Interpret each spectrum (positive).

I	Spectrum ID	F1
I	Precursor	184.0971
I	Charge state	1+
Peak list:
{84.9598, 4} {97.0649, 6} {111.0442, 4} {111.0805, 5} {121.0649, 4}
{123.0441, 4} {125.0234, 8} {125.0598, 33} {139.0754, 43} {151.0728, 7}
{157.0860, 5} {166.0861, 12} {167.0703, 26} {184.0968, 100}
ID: Likely formula C9H13NO3 ([M+H]+, ion C9H14NO3+). Retention 80 s.
Peak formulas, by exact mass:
- 184.0968: precursor
- 167.0703: C9H11O3+
- 166.0861: C9H12NO2+
- 157.0860: C8H13O3+
- 139.0754: C8H11O2+
- 125.0598: C7H9O2+
- 125.0234: C6H5O3+
- 123.0441: C7H7O2+
- 121.0649: C8H9O+
- 111.0805: C7H11O+
- 111.0442: C6H7O2+
- 97.0649: C6H9O+
Ranked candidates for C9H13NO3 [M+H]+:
- 3-Aipta, CC(=O)C1=C(O)C(C(C)C)NC1=O, p=0.20
- not listed, p=0.80

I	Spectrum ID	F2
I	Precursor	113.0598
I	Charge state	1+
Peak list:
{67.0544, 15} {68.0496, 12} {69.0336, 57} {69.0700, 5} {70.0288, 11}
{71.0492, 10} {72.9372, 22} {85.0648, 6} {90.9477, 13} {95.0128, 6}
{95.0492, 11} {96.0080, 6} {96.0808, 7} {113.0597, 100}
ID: The ion is C6H9O2+. Retention 80 s.
Peak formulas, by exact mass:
- 113.0597: precursor
- 95.0492: C6H7O+
- 85.0648: C5H9O+
- 71.0492: C4H7O+
- 69.0700: C5H9+
- 69.0336: C4H5O+
- 67.0544: C5H7+
Ranked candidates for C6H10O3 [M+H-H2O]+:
- (Hydroxyethyl)methacrylate, C=C(C)C(=O)OCCO, p=0.14
- not listed, p=0.86

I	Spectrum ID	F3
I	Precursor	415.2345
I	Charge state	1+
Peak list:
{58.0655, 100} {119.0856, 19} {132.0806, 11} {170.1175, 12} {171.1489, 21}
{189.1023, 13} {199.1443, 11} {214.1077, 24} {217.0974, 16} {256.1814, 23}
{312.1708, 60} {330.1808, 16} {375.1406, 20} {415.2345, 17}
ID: Tentative: Tentoxin (C22H30N4O4, [M+H]+), CC(C)CC1NC(=O)C(C)N(C)C(=O)CNC(=O)C(=Cc2ccccc2)N(C)C1=O, or a close isomer. Retention 81 s.
Peak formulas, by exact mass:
- 415.2345: precursor
- 330.1808: C18H24N3O3+
- 312.1708: C18H22N3O2+
- 256.1814: C16H22N3+
- 217.0974: C12H13N2O2+
- 199.1443: C10H19N2O2+
- 189.1023: C11H13N2O+
- 171.1489: C9H19N2O+
- 132.0806: C9H10N+
- 58.0655: C3H8N+

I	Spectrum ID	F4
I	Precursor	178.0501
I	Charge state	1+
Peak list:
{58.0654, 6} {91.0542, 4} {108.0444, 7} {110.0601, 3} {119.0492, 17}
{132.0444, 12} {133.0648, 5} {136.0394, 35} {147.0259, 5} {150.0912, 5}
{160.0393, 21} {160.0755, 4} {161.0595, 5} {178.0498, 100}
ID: The ion is C9H8NO3+. Retention 82 s.
Peak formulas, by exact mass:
- 178.0498: precursor
- 160.0393: C9H6NO2+
- 136.0394: C7H6NO2+
- 132.0444: C8H6NO+
- 119.0492: C8H7O+
- 108.0444: C6H6NO+
- 91.0542: C7H7+

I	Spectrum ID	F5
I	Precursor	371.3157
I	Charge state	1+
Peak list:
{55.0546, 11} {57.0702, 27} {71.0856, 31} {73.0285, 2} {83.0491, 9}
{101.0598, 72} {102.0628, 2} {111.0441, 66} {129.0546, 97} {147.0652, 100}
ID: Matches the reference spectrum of Di(2-ethylhexyl) adipate. Formula C22H42O4, ion [M+H]+, structure CCCCC(CC)COC(=O)CCCCC(=O)OCC(CC)CCCC. Retention 83 s.
Peak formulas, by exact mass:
- 147.0652: C6H11O4+
- 129.0546: C6H9O3+
- 111.0441: C6H7O2+
- 101.0598: C5H9O2+
- 83.0491: C5H7O+
- 71.0856: C5H11+
- 57.0702: C4H9+ from *CCCC
- 55.0546: C4H7+

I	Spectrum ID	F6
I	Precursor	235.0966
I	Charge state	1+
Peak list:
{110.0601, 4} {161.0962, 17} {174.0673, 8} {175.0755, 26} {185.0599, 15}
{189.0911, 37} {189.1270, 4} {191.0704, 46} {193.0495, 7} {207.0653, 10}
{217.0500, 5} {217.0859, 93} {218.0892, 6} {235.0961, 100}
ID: Likely formula C13H14O4 ([M+H]+, ion C13H15O4+). Retention 83 s.
Peak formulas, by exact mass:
- 235.0961: precursor
- 217.0859: C13H13O3+
- 207.0653: C11H11O4+
- 193.0495: C10H9O4+
- 191.0704: C11H11O3+
- 189.0911: C12H13O2+
- 185.0599: C12H9O2+
- 175.0755: C11H11O2+
- 161.0962: C11H13O+

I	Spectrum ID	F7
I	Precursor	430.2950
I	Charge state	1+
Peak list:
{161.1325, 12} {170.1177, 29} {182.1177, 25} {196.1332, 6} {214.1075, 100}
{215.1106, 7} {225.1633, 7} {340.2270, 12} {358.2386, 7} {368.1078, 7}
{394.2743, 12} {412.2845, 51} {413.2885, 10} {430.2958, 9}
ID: [M+H]+ of C26H39NO4; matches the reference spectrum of CCC(C)c1c(O)c(C(=O)C2C3C(C)CC(C)CC3C=CC2C2(C)OC2C)c(O)n1C. Retention 84 s.
Peak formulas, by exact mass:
- 430.2958: precursor
- 412.2845: C26H38NO3+
- 394.2743: C26H36NO2+
- 358.2386: C22H32NO3+ from *C1C=CC2CC(C)CC(C)C2C1C(=O)c1c(O)c(C(C)CC)n(C)c1O
- 340.2270: C22H30NO2+
- 225.1633: C17H21+
- 214.1075: C10H16NO4+
- 196.1332: C11H18NO2+
- 182.1177: C10H16NO2+
- 170.1177: C9H16NO2+ from *c1c(O)c(C(C)CC)n(C)c1O
- 161.1325: C12H17+

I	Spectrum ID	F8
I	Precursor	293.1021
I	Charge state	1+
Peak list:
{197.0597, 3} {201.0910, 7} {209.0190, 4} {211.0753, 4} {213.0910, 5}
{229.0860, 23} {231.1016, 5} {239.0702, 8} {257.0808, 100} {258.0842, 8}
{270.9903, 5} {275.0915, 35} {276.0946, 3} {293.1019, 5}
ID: Neutral formula C15H16O6 ([M+H]+); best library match Altenuene, SMILES COc1cc(O)c2c(c1)C1=CC(O)C(O)CC1(C)OC2=O. Retention 88 s.
Peak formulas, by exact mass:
- 293.1019: precursor
- 275.0915: C15H15O5+
- 257.0808: C15H13O4+
- 239.0702: C15H11O3+
- 231.1016: C14H15O3+
- 229.0860: C14H13O3+
- 213.0910: C14H13O2+
- 211.0753: C14H11O2+
- 201.0910: C13H13O2+
- 197.0597: C13H9O2+

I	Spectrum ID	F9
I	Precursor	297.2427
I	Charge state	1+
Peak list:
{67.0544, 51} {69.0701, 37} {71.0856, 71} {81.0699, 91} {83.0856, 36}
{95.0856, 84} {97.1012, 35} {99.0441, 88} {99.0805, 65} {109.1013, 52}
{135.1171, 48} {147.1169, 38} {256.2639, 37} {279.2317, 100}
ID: The ion is C18H33O3+. Retention 90 s.
Peak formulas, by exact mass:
- 279.2317: C18H31O2+
- 147.1169: C11H15+
- 135.1171: C10H15+
- 109.1013: C8H13+
- 99.0805: C6H11O+
- 99.0441: C5H7O2+
- 97.1012: C7H13+
- 95.0856: C7H11+
- 83.0856: C6H11+
- 81.0699: C6H9+
- 71.0856: C5H11+
- 69.0701: C5H9+
- 67.0544: C5H7+

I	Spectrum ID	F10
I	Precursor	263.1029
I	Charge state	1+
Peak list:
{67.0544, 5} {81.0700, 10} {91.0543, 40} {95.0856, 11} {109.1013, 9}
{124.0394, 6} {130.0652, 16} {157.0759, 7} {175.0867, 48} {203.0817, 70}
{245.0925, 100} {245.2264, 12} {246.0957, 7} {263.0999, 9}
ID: Likely formula C13H14N2O4 ([M+H]+, ion C13H15N2O4+). Retention 93 s.
Peak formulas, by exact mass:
- 263.0999: precursor
- 245.0925: C13H13N2O3+
- 203.0817: C11H11N2O2+
- 175.0867: C10H11N2O+
- 157.0759: C10H9N2+
- 130.0652: C9H8N+
- 124.0394: C6H6NO2+
- 95.0856: C7H11+
- 91.0543: C7H7+
- 81.0700: C6H9+
- 67.0544: C5H7+
Ranked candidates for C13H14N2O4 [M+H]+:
- O=C(O)CC1NC(=O)C(Cc2ccccc2)NC1=O, p=0.46
- not listed, p=0.54

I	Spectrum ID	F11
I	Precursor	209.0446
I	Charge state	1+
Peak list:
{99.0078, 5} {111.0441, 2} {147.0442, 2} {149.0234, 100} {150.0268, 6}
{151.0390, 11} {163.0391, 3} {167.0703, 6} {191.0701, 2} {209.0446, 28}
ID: Best ion formula, uncertain: C10H9O5+. Retention 94 s.
Peak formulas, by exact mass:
- 209.0446: precursor
- 151.0390: C8H7O3+
- 149.0234: C8H5O3+
- 99.0078: C4H3O3+

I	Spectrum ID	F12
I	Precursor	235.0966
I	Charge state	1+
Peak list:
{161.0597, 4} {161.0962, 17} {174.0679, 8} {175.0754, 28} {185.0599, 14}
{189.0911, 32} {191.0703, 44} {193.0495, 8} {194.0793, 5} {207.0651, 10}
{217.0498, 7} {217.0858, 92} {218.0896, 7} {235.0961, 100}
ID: The ion is C13H15O4+. Retention 94 s.
Peak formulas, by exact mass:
- 235.0961: precursor
- 217.0858: C13H13O3+
- 207.0651: C11H11O4+
- 193.0495: C10H9O4+
- 191.0703: C11H11O3+
- 189.0911: C12H13O2+
- 185.0599: C12H9O2+
- 175.0754: C11H11O2+
- 161.0962: C11H13O+
- 161.0597: C10H9O2+

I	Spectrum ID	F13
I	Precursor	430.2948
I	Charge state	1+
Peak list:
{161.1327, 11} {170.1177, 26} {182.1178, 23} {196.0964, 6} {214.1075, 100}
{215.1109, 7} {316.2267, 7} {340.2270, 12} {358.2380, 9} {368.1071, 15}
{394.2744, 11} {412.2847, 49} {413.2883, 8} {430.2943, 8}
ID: [M+H]+ of C26H39NO4; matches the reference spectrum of CCC(C)c1c(O)c(C(=O)C2C3C(C)CC(C)CC3C=CC2C2(C)OC2C)c(O)n1C. Retention 95 s.
Peak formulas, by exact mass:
- 430.2943: precursor
- 412.2847: C26H38NO3+
- 394.2744: C26H36NO2+
- 358.2380: C22H32NO3+ from *C1C=CC2CC(C)CC(C)C2C1C(=O)c1c(O)c(C(C)CC)n(C)c1O
- 340.2270: C22H30NO2+
- 316.2267: C20H30NO2+
- 214.1075: C10H16NO4+
- 196.0964: C10H14NO3+ from *C(=O)c1c(O)c(C(C)CC)n(C)c1O
- 182.1178: C10H16NO2+
- 170.1177: C9H16NO2+ from *c1c(O)c(C(C)CC)n(C)c1O
- 161.1327: C12H17+

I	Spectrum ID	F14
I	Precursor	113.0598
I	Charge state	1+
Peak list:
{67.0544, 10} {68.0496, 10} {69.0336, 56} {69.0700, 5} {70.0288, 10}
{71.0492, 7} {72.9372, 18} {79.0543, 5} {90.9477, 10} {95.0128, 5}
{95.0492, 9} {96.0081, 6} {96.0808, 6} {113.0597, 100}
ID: The ion is C6H9O2+. Retention 95 s.
Peak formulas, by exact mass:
- 113.0597: precursor
- 95.0492: C6H7O+
- 71.0492: C4H7O+
- 69.0700: C5H9+
- 69.0336: C4H5O+
- 67.0544: C5H7+
Ranked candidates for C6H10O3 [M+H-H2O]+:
- (Hydroxyethyl)methacrylate, C=C(C)C(=O)OCCO, p=0.14
- not listed, p=0.86

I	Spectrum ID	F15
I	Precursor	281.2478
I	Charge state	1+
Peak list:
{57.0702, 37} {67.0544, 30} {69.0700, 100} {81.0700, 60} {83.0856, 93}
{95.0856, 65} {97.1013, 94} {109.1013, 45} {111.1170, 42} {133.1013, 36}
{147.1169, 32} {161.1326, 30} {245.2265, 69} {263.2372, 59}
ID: The ion is C18H33O2+. Retention 97 s.
Peak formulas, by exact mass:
- 263.2372: C18H31O+
- 245.2265: C18H29+
- 147.1169: C11H15+
- 133.1013: C10H13+
- 111.1170: C8H15+
- 109.1013: C8H13+
- 97.1013: C7H13+
- 95.0856: C7H11+
- 83.0856: C6H11+
- 81.0700: C6H9+
- 69.0700: C5H9+
- 67.0544: C5H7+
- 57.0702: C4H9+

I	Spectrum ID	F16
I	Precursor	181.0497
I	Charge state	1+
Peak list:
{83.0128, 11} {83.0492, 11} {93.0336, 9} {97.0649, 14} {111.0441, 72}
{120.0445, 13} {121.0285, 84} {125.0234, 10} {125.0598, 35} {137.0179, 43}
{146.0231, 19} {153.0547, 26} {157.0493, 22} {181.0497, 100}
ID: The ion is C9H9O4+. Retention 99 s.
Peak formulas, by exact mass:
- 181.0497: precursor
- 153.0547: C8H9O3+
- 125.0598: C7H9O2+
- 125.0234: C6H5O3+
- 121.0285: C7H5O2+
- 111.0441: C6H7O2+
- 97.0649: C6H9O+
- 93.0336: C6H5O+
- 83.0492: C5H7O+
- 83.0128: C4H3O2+

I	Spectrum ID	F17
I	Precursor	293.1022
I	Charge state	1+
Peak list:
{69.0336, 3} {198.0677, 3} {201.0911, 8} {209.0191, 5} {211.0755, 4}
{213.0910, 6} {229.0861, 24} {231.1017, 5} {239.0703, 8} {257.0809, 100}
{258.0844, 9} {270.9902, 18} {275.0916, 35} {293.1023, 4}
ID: Level 3: C15H16O6 | [M+H]+ | Altenuene or isomer | COc1cc(O)c2c(c1)C1=CC(O)C(O)CC1(C)OC2=O. Retention 99 s.
Peak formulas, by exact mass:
- 293.1023: precursor
- 275.0916: C15H15O5+
- 257.0809: C15H13O4+
- 239.0703: C15H11O3+
- 231.1017: C14H15O3+
- 229.0861: C14H13O3+
- 213.0910: C14H13O2+
- 211.0755: C14H11O2+
- 201.0911: C13H13O2+
- 69.0336: C4H5O+

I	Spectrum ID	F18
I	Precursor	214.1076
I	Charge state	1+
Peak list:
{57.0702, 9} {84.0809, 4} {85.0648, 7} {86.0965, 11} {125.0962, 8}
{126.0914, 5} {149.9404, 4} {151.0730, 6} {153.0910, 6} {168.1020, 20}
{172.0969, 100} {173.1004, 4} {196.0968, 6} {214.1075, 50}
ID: The ion is C10H16NO4+. Retention 100 s.
Peak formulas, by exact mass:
- 214.1075: precursor
- 196.0968: C10H14NO3+
- 172.0969: C8H14NO3+
- 168.1020: C9H14NO2+
- 153.0910: C9H13O2+
- 126.0914: C7H12NO+
- 125.0962: C8H13O+
- 86.0965: C5H12N+
- 85.0648: C5H9O+
- 84.0809: C5H10N+
- 57.0702: C4H9+

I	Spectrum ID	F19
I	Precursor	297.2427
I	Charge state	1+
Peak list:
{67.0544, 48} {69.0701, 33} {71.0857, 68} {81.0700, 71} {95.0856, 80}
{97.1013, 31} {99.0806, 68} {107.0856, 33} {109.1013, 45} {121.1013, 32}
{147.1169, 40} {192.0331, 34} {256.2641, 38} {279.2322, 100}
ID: The ion is C18H33O3+. Retention 101 s.
Peak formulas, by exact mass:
- 279.2322: C18H31O2+
- 147.1169: C11H15+
- 121.1013: C9H13+
- 109.1013: C8H13+
- 107.0856: C8H11+
- 99.0806: C6H11O+
- 97.1013: C7H13+
- 95.0856: C7H11+
- 81.0700: C6H9+
- 71.0857: C5H11+
- 69.0701: C5H9+
- 67.0544: C5H7+

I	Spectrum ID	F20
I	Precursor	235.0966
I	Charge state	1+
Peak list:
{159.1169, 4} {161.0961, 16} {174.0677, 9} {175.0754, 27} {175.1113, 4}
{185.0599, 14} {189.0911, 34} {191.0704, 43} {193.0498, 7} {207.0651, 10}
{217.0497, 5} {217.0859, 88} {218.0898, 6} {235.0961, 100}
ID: Likely formula C13H14O4 ([M+H]+, ion C13H15O4+). Retention 105 s.
Peak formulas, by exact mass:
- 235.0961: precursor
- 217.0859: C13H13O3+
- 207.0651: C11H11O4+
- 193.0498: C10H9O4+
- 191.0704: C11H11O3+
- 189.0911: C12H13O2+
- 185.0599: C12H9O2+
- 175.0754: C11H11O2+
- 174.0677: C11H10O2+•
- 161.0961: C11H13O+

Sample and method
Organism: Alternaria
Acquired on: Q Exactive
Material: fungal culture extract
Time: 3 weeks
Method: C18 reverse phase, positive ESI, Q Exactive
Extract: ethyl acetate
Dataset: Chemical and Genetic Fungal Diversity
